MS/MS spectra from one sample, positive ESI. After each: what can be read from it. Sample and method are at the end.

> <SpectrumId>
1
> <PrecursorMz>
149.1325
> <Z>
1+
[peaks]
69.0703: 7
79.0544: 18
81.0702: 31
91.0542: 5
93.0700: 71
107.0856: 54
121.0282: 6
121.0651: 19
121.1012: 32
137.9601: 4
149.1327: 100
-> Composition C11H17+; not identified further. (p = 1.00). Observed at 264 s.
Annotated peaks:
  m/z 69.0703 C5H9+ (loss of C6H8)
  m/z 79.0544 C6H7+ (loss of C5H10)
  m/z 81.0702 C6H9+ (loss of C5H8)
  m/z 91.0542 C7H7+ (loss of C4H10)
  m/z 93.0700 C7H9+ (loss of C4H8)
  m/z 107.0856 C8H11+ (loss of C3H6)
  m/z 121.1012 C9H13+ (loss of C2H4)
  m/z 149.1327 C11H17+ precursor

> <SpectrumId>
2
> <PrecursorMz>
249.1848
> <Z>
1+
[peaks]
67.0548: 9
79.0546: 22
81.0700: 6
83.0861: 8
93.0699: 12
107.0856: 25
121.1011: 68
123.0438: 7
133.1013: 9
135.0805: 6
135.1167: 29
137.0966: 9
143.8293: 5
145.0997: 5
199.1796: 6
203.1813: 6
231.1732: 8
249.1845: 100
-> Composition C16H25O2+; not identified further. (p = 1.00). Observed at 267 s.
Annotated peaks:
  m/z 67.0548 C5H7+
  m/z 79.0546 C6H7+
  m/z 81.0700 C6H9+
  m/z 83.0861 C6H11+
  m/z 93.0699 C7H9+
  m/z 107.0856 C8H11+
  m/z 121.1011 C9H13+
  m/z 123.0438 C7H7O2+
  m/z 133.1013 C10H13+
  m/z 135.0805 C9H11O+
  m/z 135.1167 C10H15+
  m/z 137.0966 C9H13O+
  m/z 249.1845 C16H25O2+ precursor

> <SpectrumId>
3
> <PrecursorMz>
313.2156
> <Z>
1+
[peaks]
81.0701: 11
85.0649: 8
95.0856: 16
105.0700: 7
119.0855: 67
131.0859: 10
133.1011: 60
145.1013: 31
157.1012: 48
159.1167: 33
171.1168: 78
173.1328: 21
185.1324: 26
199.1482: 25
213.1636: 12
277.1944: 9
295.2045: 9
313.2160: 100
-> Best ion formula, uncertain: C21H29O2+. (p = 0.81). Observed at 269 s.
Annotated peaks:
  m/z 81.0701 C6H9+
  m/z 85.0649 C5H9O+
  m/z 95.0856 C7H11+
  m/z 105.0700 C8H9+
  m/z 119.0855 C9H11+
  m/z 131.0859 C10H11+
  m/z 133.1011 C10H13+
  m/z 145.1013 C11H13+
  m/z 157.1012 C12H13+
  m/z 159.1167 C12H15+
  m/z 171.1168 C13H15+
  m/z 173.1328 C13H17+
  m/z 185.1324 C14H17+
  m/z 199.1482 C15H19+
  m/z 213.1636 C16H21+
  m/z 277.1944 C21H25+ (loss of 2 H2O)
  m/z 295.2045 C21H27O+ (loss of H2O)
  m/z 313.2160 C21H29O2+ precursor

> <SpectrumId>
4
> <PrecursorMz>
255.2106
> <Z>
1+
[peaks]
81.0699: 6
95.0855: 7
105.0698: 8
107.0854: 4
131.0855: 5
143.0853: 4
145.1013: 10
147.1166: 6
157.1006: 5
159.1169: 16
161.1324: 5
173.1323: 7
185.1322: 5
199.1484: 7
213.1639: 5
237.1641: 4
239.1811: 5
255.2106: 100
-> Composition C19H27+; not identified further. (p = 0.96). Observed at 270 s.
Structure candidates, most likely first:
  17% Androsterone, CC12CCC3C(CCC4CC(O)CCC43C)C1CCC2=O as [M+H-2H2O]+
  16% CC12CCCC1C1=CC=C3C=CCCC3(C)C1CC2 as [M+H]+
  67% not listed
Annotated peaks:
  m/z 81.0699 C6H9+
  m/z 95.0855 C7H11+
  m/z 105.0698 C8H9+
  m/z 107.0854 C8H11+
  m/z 131.0855 C10H11+
  m/z 143.0853 C11H11+
  m/z 145.1013 C11H13+
  m/z 147.1166 C11H15+
  m/z 157.1006 C12H13+ (loss of C7H14)
  m/z 159.1169 C12H15+ (loss of C7H12)
  m/z 161.1324 C12H17+ (loss of C7H10)
  m/z 173.1323 C13H17+ (loss of C6H10)
  m/z 185.1322 C14H17+ (loss of C5H10)
  m/z 199.1484 C15H19+ (loss of C4H8)
  m/z 213.1639 C16H21+ (loss of C3H6)
  m/z 255.2106 C19H27+ precursor

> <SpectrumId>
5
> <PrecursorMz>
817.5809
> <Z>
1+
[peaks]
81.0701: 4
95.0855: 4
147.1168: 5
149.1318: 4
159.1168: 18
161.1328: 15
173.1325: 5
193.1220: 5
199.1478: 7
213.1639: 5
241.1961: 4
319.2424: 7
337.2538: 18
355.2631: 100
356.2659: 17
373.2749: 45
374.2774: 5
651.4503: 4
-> Composition C48H81O10+; not identified further. Likely class: Steroids and steroid derivatives. (p = 1.00). Observed at 271 s.
Structure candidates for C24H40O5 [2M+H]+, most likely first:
  30% Muricholic acid, CC(CCC(=O)O)C1CCC2C3C(O)C(O)C4CC(O)CCC4(C)C3CCC12C
  70% not listed
Annotated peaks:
  m/z 147.1168 C11H15+
  m/z 159.1168 C12H15+
  m/z 161.1328 C12H17+
  m/z 173.1325 C13H17+
  m/z 193.1220 C12H17O2+
  m/z 199.1478 C15H19+
  m/z 213.1639 C16H21+
  m/z 319.2424 C24H31+
  m/z 337.2538 C24H33O+
  m/z 355.2631 C24H35O2+
  m/z 373.2749 C24H37O3+

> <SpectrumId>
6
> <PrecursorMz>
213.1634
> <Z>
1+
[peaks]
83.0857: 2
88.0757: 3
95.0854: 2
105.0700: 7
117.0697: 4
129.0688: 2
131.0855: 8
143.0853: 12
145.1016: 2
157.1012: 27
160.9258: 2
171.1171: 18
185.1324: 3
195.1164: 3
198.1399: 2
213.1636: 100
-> Composition C16H21+; not identified further. (p = 1.00). Observed at 272 s.
Annotated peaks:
  m/z 83.0857 C6H11+
  m/z 95.0854 C7H11+
  m/z 105.0700 C8H9+
  m/z 117.0697 C9H9+ (loss of C7H12)
  m/z 131.0855 C10H11+ (loss of C6H10)
  m/z 143.0853 C11H11+ (loss of C5H10)
  m/z 145.1016 C11H13+ (loss of C5H8)
  m/z 157.1012 C12H13+ (loss of C4H8)
  m/z 171.1171 C13H15+ (loss of C3H6)
  m/z 185.1324 C14H17+ (loss of C2H4)
  m/z 213.1636 C16H21+ precursor

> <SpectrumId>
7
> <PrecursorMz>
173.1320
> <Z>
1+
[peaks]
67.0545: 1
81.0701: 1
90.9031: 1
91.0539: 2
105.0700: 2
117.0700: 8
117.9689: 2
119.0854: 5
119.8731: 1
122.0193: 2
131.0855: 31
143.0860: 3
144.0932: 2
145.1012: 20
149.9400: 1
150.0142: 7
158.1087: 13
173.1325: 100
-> Composition C13H17+; not identified further. (p = 1.00). Observed at 273 s.
Annotated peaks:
  m/z 81.0701 C6H9+ (loss of C7H8)
  m/z 91.0539 C7H7+ (loss of C6H10)
  m/z 105.0700 C8H9+ (loss of C5H8)
  m/z 117.0700 C9H9+ (loss of C4H8)
  m/z 119.0854 C9H11+ (loss of C4H6)
  m/z 131.0855 C10H11+ (loss of C3H6)
  m/z 143.0860 C11H11+ (loss of C2H6)
  m/z 145.1012 C11H13+ (loss of C2H4)
  m/z 158.1087 C12H14+•
  m/z 173.1325 C13H17+ precursor

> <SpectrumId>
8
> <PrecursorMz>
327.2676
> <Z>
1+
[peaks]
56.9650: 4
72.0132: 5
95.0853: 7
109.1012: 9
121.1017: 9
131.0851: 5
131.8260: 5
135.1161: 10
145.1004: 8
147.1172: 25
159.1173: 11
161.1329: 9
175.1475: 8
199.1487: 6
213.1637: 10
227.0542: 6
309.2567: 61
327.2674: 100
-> Composition C23H35O+; not identified further. Likely class: Steroids and steroid derivatives. (p = 0.99). Observed at 274 s.
Structure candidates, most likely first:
  11% C#CC(C)C1CCC2C3CC=C4CC(O)CCC4(C)C3CCC12C as [M+H]+
  4% C=C1C=CCC23CCC4C(CCC5CC(O)CCC54C)C2CCC13 as [M+H]+
  3% CC12CCC(O)CC1=CCC1C2CCC2(C)C(CCCC=O)CCC12 as [M+H-H2O]+
  82% not listed
Annotated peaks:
  m/z 95.0853 C7H11+
  m/z 109.1012 C8H13+
  m/z 121.1017 C9H13+
  m/z 131.0851 C10H11+
  m/z 135.1161 C10H15+
  m/z 145.1004 C11H13+
  m/z 147.1172 C11H15+
  m/z 159.1173 C12H15+
  m/z 161.1329 C12H17+
  m/z 175.1475 C13H19+
  m/z 199.1487 C15H19+
  m/z 213.1637 C16H21+
  m/z 309.2567 C23H33+ (loss of H2O)
  m/z 327.2674 C23H35O+ precursor

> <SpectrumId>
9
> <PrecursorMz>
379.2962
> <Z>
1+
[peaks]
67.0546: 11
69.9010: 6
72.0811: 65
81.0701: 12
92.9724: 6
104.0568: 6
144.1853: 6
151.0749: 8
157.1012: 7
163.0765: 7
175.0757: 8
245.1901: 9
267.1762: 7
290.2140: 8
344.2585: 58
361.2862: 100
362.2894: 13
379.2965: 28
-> Likely formula C22H38N2O3 ([M+H]+, ion C22H39N2O3+). (p = 0.88). Observed at 275 s.
Annotated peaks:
  m/z 67.0546 C5H7+
  m/z 72.0811 C4H10N+
  m/z 81.0701 C6H9+
  m/z 151.0749 C9H11O2+
  m/z 157.1012 C12H13+
  m/z 175.0757 C11H11O2+
  m/z 245.1901 C17H25O+
  m/z 344.2585 C22H34NO2+ (loss of H2O + NH3)
  m/z 361.2862 C22H37N2O2+ (loss of H2O)
  m/z 379.2965 C22H39N2O3+ precursor

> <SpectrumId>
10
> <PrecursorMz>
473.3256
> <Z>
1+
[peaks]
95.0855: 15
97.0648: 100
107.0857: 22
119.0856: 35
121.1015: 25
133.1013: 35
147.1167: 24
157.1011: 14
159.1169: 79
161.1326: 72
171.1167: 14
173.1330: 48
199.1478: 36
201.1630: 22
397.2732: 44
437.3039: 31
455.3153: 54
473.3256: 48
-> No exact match. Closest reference: Asiatic Acid, CC1CCC2(C(=O)O)CCC3(C)C(=CCC4C5(C)CC(O)C(O)C(C)(CO)C5CCC43C)C2C1C ([M+H-H2O]+ 471.3469), shifted by +1.9793 (+O -CH2). Ion formula C29H45O5+. The scaffold is a hypothesis. Observed at 289 s.
Annotated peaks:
  m/z 95.0855 C7H11+
  m/z 97.0648 C6H9O+
  m/z 107.0857 C8H11+
  m/z 119.0856 C9H11+
  m/z 121.1015 C9H13+
  m/z 133.1013 C10H13+
  m/z 147.1167 C11H15+
  m/z 157.1011 C12H13+
  m/z 159.1169 C12H15+
  m/z 161.1326 C12H17+
  m/z 171.1167 C13H15+
  m/z 173.1330 C13H17+
  m/z 199.1478 C15H19+
  m/z 201.1630 C15H21+
  m/z 437.3039 C29H41O3+ (loss of 2 H2O)
  m/z 455.3153 C29H43O4+ (loss of H2O)
  m/z 473.3256 C29H45O5+ precursor

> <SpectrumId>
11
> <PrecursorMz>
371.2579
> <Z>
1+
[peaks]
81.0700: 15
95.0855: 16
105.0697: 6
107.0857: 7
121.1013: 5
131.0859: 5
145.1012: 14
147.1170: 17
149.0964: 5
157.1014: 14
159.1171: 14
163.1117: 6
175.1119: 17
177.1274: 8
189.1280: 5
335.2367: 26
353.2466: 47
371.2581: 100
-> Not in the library, but it fragments like 9-acetyl-17-hydroxy-10,14-dimethyl-20-oxahexacyclo[11.9.0.0<2,10>.0<4,9>.0<14, 19>.0<19,21>]docosane (CC(=O)C12CCCCC1CC1C3CC4OC45CC(O)CCC5(C)C3CCC12C) offset by -16.0313 = -CH4. So [M+H]+ of C24H34O3. The scaffold is a hypothesis. Observed at 292 s.
Annotated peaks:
  m/z 81.0700 C6H9+
  m/z 95.0855 C7H11+
  m/z 105.0697 C8H9+
  m/z 107.0857 C8H11+
  m/z 121.1013 C9H13+
  m/z 131.0859 C10H11+
  m/z 145.1012 C11H13+
  m/z 147.1170 C11H15+
  m/z 157.1014 C12H13+
  m/z 159.1171 C12H15+
  m/z 175.1119 C12H15O+
  m/z 177.1274 C12H17O+
  m/z 189.1280 C13H17O+
  m/z 335.2367 C24H31O+ (loss of 2 H2O)
  m/z 353.2466 C24H33O2+ (loss of H2O)
  m/z 371.2581 C24H35O3+ precursor

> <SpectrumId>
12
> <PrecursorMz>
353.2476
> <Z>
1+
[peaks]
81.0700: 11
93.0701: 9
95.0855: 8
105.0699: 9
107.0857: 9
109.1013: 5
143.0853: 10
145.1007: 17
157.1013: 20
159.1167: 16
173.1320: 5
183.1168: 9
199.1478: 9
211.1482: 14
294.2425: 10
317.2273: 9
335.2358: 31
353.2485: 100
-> Composition C24H33O2+; not identified further. Likely class: Steroids and steroid derivatives. Possibly formed in the source. (p = 0.96). Observed at 293 s.
Annotated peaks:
  m/z 81.0700 C6H9+
  m/z 93.0701 C7H9+
  m/z 95.0855 C7H11+
  m/z 105.0699 C8H9+
  m/z 107.0857 C8H11+
  m/z 109.1013 C8H13+
  m/z 143.0853 C11H11+
  m/z 145.1007 C11H13+
  m/z 157.1013 C12H13+
  m/z 159.1167 C12H15+
  m/z 173.1320 C13H17+
  m/z 183.1168 C14H15+
  m/z 199.1478 C15H19+
  m/z 211.1482 C16H19+
  m/z 317.2273 C24H29+ (loss of 2 H2O)
  m/z 335.2358 C24H31O+ (loss of H2O)
  m/z 353.2485 C24H33O2+ precursor

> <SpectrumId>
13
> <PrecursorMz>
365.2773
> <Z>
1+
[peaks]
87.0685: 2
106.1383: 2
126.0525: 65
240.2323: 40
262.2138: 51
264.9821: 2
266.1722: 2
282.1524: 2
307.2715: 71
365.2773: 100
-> Lauramidopropyl betaine, CCCCCCCCCCCC(=O)NCCC[N+](C)(C)CC(=O)[O-] or a close isomer (C19H38N2O3, [M+Na]+). Likely class: Carboxylic acids and derivatives. (p = 0.94). Observed at 294 s.
Structure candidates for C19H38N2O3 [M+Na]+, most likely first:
  94% Lauramidopropyl betaine, CCCCCCCCCCCC(=O)NCCC[N+](C)(C)CC(=O)[O-]
  6% not listed
Annotated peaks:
  m/z 126.0525 C4H9NNaO2+
  m/z 240.2323 C15H30NO+
  m/z 262.2138 C15H29NNaO+
  m/z 307.2715 C17H36N2NaO+ (loss of C2H2O2)
  m/z 365.2773 C19H38N2NaO3+ precursor

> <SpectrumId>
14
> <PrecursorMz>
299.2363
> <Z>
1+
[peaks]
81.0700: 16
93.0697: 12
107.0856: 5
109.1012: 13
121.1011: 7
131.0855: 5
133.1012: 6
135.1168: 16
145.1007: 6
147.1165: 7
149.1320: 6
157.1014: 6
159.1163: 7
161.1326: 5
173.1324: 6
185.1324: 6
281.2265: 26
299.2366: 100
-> Composition C21H31O+; not identified further. Likely class: Steroids and steroid derivatives. (p = 1.00). Observed at 295 s.
Annotated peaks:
  m/z 81.0700 C6H9+
  m/z 93.0697 C7H9+
  m/z 107.0856 C8H11+
  m/z 109.1012 C8H13+
  m/z 121.1011 C9H13+
  m/z 131.0855 C10H11+
  m/z 133.1012 C10H13+
  m/z 135.1168 C10H15+
  m/z 145.1007 C11H13+
  m/z 147.1165 C11H15+
  m/z 149.1320 C11H17+
  m/z 157.1014 C12H13+
  m/z 159.1163 C12H15+
  m/z 161.1326 C12H17+
  m/z 173.1324 C13H17+
  m/z 185.1324 C14H17+
  m/z 281.2265 C21H29+ (loss of H2O)
  m/z 299.2366 C21H31O+ precursor

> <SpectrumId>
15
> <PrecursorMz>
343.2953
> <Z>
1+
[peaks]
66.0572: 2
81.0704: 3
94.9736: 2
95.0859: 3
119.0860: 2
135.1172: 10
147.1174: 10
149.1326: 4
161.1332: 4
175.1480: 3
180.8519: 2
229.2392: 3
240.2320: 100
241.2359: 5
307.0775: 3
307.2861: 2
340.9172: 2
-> Composition C19H39N2O3+; not identified further. Likely class: Carboxylic acids and derivatives. (p = 1.00). Observed at 295 s.
Annotated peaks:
  m/z 135.1172 C10H15+
  m/z 147.1174 C11H15+
  m/z 161.1332 C12H17+
  m/z 240.2320 C15H30NO+

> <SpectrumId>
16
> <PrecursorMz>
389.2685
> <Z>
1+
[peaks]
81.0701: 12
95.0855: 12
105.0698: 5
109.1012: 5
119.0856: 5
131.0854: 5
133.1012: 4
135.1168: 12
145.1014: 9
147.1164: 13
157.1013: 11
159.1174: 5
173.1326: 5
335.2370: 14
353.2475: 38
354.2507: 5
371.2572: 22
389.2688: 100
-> Composition C24H37O4+; not identified further. Likely class: Steroids and steroid derivatives. (p = 1.00). Observed at 296 s.
Structure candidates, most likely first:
  30% CC(CCC(=O)O)C1CCC2C3C(=O)C(O)C4CC(O)CCC4(C)C3CCC12C as [M+H-H2O]+
  7% 9(11),(5beta)-Cholenic acid-3alpha-ol-12-one, CC(CCC(=O)O)C1CCC2C3CCC4CC(O)CCC4(C)C3=CC(=O)C12C as [M+H]+
  5% 3beta-Hydroxy-11-oxo-5beta-chol-8-en-24-oic Acid, CC(CCC(=O)O)C1CCC2C3=C(C(=O)CC21C)C1(C)CCC(O)CC1CC3 as [M+H]+
  4% 3,6-Diketocholanic acid, CC(CCC(=O)O)C1CCC2C3CC(=O)C4CC(=O)CCC4(C)C3CCC12C as [M+H]+
  54% not listed
Annotated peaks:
  m/z 81.0701 C6H9+
  m/z 95.0855 C7H11+
  m/z 105.0698 C8H9+
  m/z 109.1012 C8H13+
  m/z 119.0856 C9H11+
  m/z 131.0854 C10H11+
  m/z 133.1012 C10H13+
  m/z 135.1168 C10H15+
  m/z 145.1014 C11H13+
  m/z 147.1164 C11H15+
  m/z 157.1013 C12H13+
  m/z 159.1174 C12H15+
  m/z 173.1326 C13H17+
  m/z 335.2370 C24H31O+ (loss of 3 H2O)
  m/z 353.2475 C24H33O2+ (loss of 2 H2O)
  m/z 371.2572 C24H35O3+ (loss of H2O)
  m/z 389.2688 C24H37O4+ precursor

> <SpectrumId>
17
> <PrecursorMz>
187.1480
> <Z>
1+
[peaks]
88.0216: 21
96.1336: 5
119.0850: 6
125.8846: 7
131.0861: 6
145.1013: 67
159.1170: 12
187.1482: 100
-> Composition C14H19+; not identified further. (p = 1.00). Observed at 298 s.
Annotated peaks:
  m/z 119.0850 C9H11+ (loss of C5H8)
  m/z 131.0861 C10H11+ (loss of C4H8)
  m/z 145.1013 C11H13+ (loss of C3H6)
  m/z 159.1170 C12H15+ (loss of C2H4)
  m/z 187.1482 C14H19+ precursor

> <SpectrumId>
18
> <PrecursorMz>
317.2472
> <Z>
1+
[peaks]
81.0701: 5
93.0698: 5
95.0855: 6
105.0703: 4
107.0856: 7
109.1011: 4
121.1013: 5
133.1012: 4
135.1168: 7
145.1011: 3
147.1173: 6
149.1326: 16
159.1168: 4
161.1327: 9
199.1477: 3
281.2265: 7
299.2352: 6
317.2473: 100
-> Likely formula C21H32O2 ([M+H]+, ion C21H33O2+). Likely class: Steroids and steroid derivatives. (p = 0.93). Observed at 305 s.
Structure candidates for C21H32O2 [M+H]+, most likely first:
  30% CC(=O)C1=CCC2C3CCC4CC(O)CCC4(C)C3CCC12C
  4% CC(=O)C1CC(=O)C2C3CCC4CCCCC4(C)C3CCC12C
  66% not listed
Annotated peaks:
  m/z 81.0701 C6H9+
  m/z 93.0698 C7H9+
  m/z 95.0855 C7H11+
  m/z 105.0703 C8H9+
  m/z 107.0856 C8H11+
  m/z 109.1011 C8H13+
  m/z 121.1013 C9H13+
  m/z 133.1012 C10H13+
  m/z 135.1168 C10H15+
  m/z 145.1011 C11H13+
  m/z 147.1173 C11H15+
  m/z 149.1326 C11H17+
  m/z 159.1168 C12H15+
  m/z 161.1327 C12H17+
  m/z 199.1477 C15H19+
  m/z 281.2265 C21H29+ (loss of 2 H2O)
  m/z 317.2473 C21H33O2+ precursor

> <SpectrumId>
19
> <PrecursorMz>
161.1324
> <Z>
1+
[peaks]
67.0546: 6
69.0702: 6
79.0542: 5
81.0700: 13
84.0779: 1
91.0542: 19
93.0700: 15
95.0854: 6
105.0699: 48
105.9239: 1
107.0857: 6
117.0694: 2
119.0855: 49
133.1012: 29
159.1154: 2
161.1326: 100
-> Composition C12H17+; not identified further. (p = 0.99). Observed at 305 s.
Annotated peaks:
  m/z 67.0546 C5H7+ (loss of C7H10)
  m/z 69.0702 C5H9+ (loss of C7H8)
  m/z 79.0542 C6H7+ (loss of C6H10)
  m/z 81.0700 C6H9+ (loss of C6H8)
  m/z 91.0542 C7H7+ (loss of C5H10)
  m/z 93.0700 C7H9+ (loss of C5H8)
  m/z 95.0854 C7H11+ (loss of C5H6)
  m/z 105.0699 C8H9+ (loss of C4H8)
  m/z 107.0857 C8H11+ (loss of C4H6)
  m/z 119.0855 C9H11+ (loss of C3H6)
  m/z 133.1012 C10H13+ (loss of C2H4)
  m/z 161.1326 C12H17+ precursor

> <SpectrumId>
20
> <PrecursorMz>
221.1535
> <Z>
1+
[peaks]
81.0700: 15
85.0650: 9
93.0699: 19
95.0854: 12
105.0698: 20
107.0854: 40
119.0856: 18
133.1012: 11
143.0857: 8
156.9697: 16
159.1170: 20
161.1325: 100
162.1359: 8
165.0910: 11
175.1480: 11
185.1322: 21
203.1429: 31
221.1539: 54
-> Likely formula C14H20O2 ([M+H]+, ion C14H21O2+). (p = 0.86). Observed at 307 s.
Annotated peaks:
  m/z 81.0700 C6H9+
  m/z 85.0650 C5H9O+
  m/z 93.0699 C7H9+
  m/z 95.0854 C7H11+
  m/z 105.0698 C8H9+
  m/z 107.0854 C8H11+
  m/z 119.0856 C9H11+
  m/z 133.1012 C10H13+ (loss of C4H8O2)
  m/z 143.0857 C11H11+ (loss of C3H10O2)
  m/z 159.1170 C12H15+ (loss of C2H6O2)
  m/z 161.1325 C12H17+ (loss of C2H4O2)
  m/z 165.0910 C10H13O2+ (loss of C4H8)
  m/z 175.1480 C13H19+ (loss of CH2O2)
  m/z 185.1322 C14H17+ (loss of 2 H2O)
  m/z 203.1429 C14H19O+ (loss of H2O)
  m/z 221.1539 C14H21O2+ precursor

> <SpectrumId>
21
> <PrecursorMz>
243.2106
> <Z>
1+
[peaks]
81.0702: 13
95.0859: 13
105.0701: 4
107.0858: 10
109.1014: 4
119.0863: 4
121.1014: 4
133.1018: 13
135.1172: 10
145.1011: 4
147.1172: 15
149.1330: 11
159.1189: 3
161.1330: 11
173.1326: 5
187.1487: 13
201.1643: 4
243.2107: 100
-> Composition C18H27+; not identified further. (p = 1.00). Observed at 307 s.
Annotated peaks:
  m/z 81.0702 C6H9+
  m/z 95.0859 C7H11+
  m/z 105.0701 C8H9+
  m/z 107.0858 C8H11+
  m/z 109.1014 C8H13+
  m/z 119.0863 C9H11+
  m/z 121.1014 C9H13+
  m/z 133.1018 C10H13+
  m/z 135.1172 C10H15+
  m/z 145.1011 C11H13+ (loss of C7H14)
  m/z 147.1172 C11H15+ (loss of C7H12)
  m/z 149.1330 C11H17+ (loss of C7H10)
  m/z 161.1330 C12H17+ (loss of C6H10)
  m/z 173.1326 C13H17+ (loss of C5H10)
  m/z 187.1487 C14H19+ (loss of C4H8)
  m/z 201.1643 C15H21+ (loss of C3H6)
  m/z 243.2107 C18H27+ precursor

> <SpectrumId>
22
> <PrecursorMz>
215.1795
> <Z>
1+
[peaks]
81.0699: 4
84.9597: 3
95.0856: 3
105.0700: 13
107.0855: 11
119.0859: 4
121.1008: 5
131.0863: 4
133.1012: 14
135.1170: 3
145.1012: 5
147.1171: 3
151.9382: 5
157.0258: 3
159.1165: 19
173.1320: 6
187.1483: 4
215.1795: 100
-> Composition C16H23+; not identified further. (p = 1.00). Observed at 307 s.
Annotated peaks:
  m/z 81.0699 C6H9+
  m/z 95.0856 C7H11+
  m/z 105.0700 C8H9+
  m/z 107.0855 C8H11+
  m/z 119.0859 C9H11+ (loss of C7H12)
  m/z 121.1008 C9H13+ (loss of C7H10)
  m/z 131.0863 C10H11+ (loss of C6H12)
  m/z 133.1012 C10H13+ (loss of C6H10)
  m/z 135.1170 C10H15+ (loss of C6H8)
  m/z 145.1012 C11H13+ (loss of C5H10)
  m/z 147.1171 C11H15+ (loss of C5H8)
  m/z 159.1165 C12H15+ (loss of C4H8)
  m/z 173.1320 C13H17+ (loss of C3H6)
  m/z 187.1483 C14H19+ (loss of C2H4)
  m/z 215.1795 C16H23+ precursor

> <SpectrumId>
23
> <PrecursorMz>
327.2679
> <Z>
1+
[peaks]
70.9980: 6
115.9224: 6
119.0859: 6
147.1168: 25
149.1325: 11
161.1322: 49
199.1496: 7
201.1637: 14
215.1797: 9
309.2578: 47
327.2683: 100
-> Composition C23H35O+; not identified further. Likely class: Steroids and steroid derivatives. (p = 0.98). Observed at 313 s.
Annotated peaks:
  m/z 119.0859 C9H11+
  m/z 147.1168 C11H15+
  m/z 149.1325 C11H17+
  m/z 161.1322 C12H17+
  m/z 201.1637 C15H21+
  m/z 215.1797 C16H23+
  m/z 309.2578 C23H33+ (loss of H2O)
  m/z 327.2683 C23H35O+ precursor

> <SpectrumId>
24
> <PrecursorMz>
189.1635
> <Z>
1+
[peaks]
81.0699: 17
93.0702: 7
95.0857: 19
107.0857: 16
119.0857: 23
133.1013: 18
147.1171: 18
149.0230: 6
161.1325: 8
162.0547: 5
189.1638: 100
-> Composition C14H21+; not identified further. (p = 1.00). Observed at 319 s.
Annotated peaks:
  m/z 81.0699 C6H9+
  m/z 93.0702 C7H9+ (loss of C7H12)
  m/z 95.0857 C7H11+ (loss of C7H10)
  m/z 107.0857 C8H11+ (loss of C6H10)
  m/z 119.0857 C9H11+ (loss of C5H10)
  m/z 133.1013 C10H13+ (loss of C4H8)
  m/z 147.1171 C11H15+ (loss of C3H6)
  m/z 161.1325 C12H17+ (loss of C2H4)
  m/z 189.1638 C14H21+ precursor

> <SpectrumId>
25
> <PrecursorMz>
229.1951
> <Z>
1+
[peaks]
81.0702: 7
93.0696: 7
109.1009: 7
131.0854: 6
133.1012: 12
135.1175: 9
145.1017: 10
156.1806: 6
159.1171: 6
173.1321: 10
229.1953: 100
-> Composition C17H25+; not identified further. (p = 1.00). Observed at 320 s.
Annotated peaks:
  m/z 81.0702 C6H9+
  m/z 93.0696 C7H9+
  m/z 109.1009 C8H13+
  m/z 131.0854 C10H11+ (loss of C7H14)
  m/z 133.1012 C10H13+ (loss of C7H12)
  m/z 135.1175 C10H15+ (loss of C7H10)
  m/z 145.1017 C11H13+ (loss of C6H12)
  m/z 159.1171 C12H15+ (loss of C5H10)
  m/z 173.1321 C13H17+ (loss of C4H8)
  m/z 229.1953 C17H25+ precursor

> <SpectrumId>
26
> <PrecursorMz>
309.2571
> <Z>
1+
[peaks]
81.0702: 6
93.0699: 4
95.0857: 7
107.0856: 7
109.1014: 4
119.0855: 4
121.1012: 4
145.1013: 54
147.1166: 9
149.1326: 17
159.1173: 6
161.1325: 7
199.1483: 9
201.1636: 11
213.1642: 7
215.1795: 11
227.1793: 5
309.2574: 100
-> Composition C23H33+; not identified further. Possibly formed in the source. (p = 0.98). Observed at 323 s.
Annotated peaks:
  m/z 81.0702 C6H9+
  m/z 93.0699 C7H9+
  m/z 95.0857 C7H11+
  m/z 107.0856 C8H11+
  m/z 109.1014 C8H13+
  m/z 119.0855 C9H11+
  m/z 121.1012 C9H13+
  m/z 145.1013 C11H13+
  m/z 147.1166 C11H15+
  m/z 149.1326 C11H17+
  m/z 159.1173 C12H15+
  m/z 161.1325 C12H17+
  m/z 199.1483 C15H19+
  m/z 201.1636 C15H21+
  m/z 213.1642 C16H21+ (loss of C7H12)
  m/z 215.1795 C16H23+ (loss of C7H10)
  m/z 227.1793 C17H23+ (loss of C6H10)
  m/z 309.2574 C23H33+ precursor

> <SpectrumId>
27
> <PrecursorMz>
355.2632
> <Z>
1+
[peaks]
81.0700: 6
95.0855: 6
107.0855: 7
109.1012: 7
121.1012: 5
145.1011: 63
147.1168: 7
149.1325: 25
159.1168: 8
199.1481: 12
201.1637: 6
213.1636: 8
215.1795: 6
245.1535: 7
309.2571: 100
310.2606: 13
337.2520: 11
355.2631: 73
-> Composition C24H35O2+; not identified further. Likely class: Steroids and steroid derivatives. (p = 1.00). Observed at 325 s.
Annotated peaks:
  m/z 81.0700 C6H9+
  m/z 95.0855 C7H11+
  m/z 107.0855 C8H11+
  m/z 109.1012 C8H13+
  m/z 121.1012 C9H13+
  m/z 145.1011 C11H13+
  m/z 147.1168 C11H15+
  m/z 149.1325 C11H17+
  m/z 159.1168 C12H15+
  m/z 199.1481 C15H19+
  m/z 201.1637 C15H21+
  m/z 213.1636 C16H21+
  m/z 215.1795 C16H23+
  m/z 245.1535 C16H21O2+
  m/z 309.2571 C23H33+ (loss of CH2O2)
  m/z 337.2520 C24H33O+ (loss of H2O)
  m/z 355.2631 C24H35O2+ precursor

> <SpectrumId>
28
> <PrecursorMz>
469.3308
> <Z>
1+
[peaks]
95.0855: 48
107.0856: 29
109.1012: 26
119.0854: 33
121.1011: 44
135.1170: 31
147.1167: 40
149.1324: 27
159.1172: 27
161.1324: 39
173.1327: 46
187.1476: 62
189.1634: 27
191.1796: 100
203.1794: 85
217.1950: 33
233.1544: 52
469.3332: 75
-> Composition C30H45O4+; not identified further. Likely class: Prenol lipids. (p = 1.00). Observed at 328 s.
Annotated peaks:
  m/z 95.0855 C7H11+
  m/z 107.0856 C8H11+
  m/z 109.1012 C8H13+
  m/z 119.0854 C9H11+
  m/z 121.1011 C9H13+
  m/z 135.1170 C10H15+
  m/z 147.1167 C11H15+
  m/z 149.1324 C11H17+
  m/z 159.1172 C12H15+
  m/z 161.1324 C12H17+
  m/z 173.1327 C13H17+
  m/z 187.1476 C14H19+
  m/z 189.1634 C14H21+
  m/z 191.1796 C14H23+
  m/z 203.1794 C15H23+
  m/z 217.1950 C16H25+
  m/z 233.1544 C15H21O2+
  m/z 469.3332 C30H45O4+ precursor

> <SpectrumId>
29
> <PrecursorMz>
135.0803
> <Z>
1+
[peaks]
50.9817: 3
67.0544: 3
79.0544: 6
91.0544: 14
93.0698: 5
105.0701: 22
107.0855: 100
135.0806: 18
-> Composition C9H11O+; not identified further. Likely class: Benzene and substituted derivatives. (p = 1.00). Observed at 334 s.
Annotated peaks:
  m/z 79.0544 C6H7+ (loss of C3H4O)
  m/z 91.0544 C7H7+ (loss of C2H4O)
  m/z 93.0698 C7H9+ (loss of C2H2O)
  m/z 105.0701 C8H9+ (loss of CH2O)
  m/z 107.0855 C8H11+ (loss of CO)
  m/z 135.0806 C9H11O+ precursor

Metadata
Species: Rattus
Mass spectrometer: Q Exactive
Preparation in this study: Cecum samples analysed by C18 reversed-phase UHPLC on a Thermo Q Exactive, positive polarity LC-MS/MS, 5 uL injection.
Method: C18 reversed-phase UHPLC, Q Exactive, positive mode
Material: cecum
Study: SEED - Rat Cecum
Keywords: SEED, CMI, rat, cecum
